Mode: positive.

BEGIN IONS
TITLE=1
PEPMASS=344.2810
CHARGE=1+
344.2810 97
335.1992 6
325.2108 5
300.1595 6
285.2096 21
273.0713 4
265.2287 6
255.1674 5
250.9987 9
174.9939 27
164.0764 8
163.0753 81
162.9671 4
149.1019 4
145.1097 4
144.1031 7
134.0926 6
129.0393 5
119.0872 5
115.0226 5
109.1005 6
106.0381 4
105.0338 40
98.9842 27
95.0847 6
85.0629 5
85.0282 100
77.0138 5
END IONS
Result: The ion is C19H38NO4+. Class: Fatty Acyls. Eluted at 251 s.
Peak formulas, by exact mass: 344.2810 C19H38NO4+ (precursor) | 163.0753 C10H11O2+ (C9H27NO2 lost) | 109.1005 C8H13+ | 105.0338 C7H5O+ | 95.0847 C7H11+ | 85.0282 C4H5O2+

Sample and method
Organism: Homo sapiens
Instrument: maXis
Preparation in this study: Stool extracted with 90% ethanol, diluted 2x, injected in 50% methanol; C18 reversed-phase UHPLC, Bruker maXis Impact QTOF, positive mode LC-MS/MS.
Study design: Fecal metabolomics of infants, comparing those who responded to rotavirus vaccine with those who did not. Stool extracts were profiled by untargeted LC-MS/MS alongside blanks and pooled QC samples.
Sample: clinical group: rotavirus vaccine responder; treatment: antibiotic use: <1 week; material: stool; extract: 90% ethanol; cesarean delivery: Yes
Title: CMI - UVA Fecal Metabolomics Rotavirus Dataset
Tags: CMI, GNPS, Fecal, Metabolomics
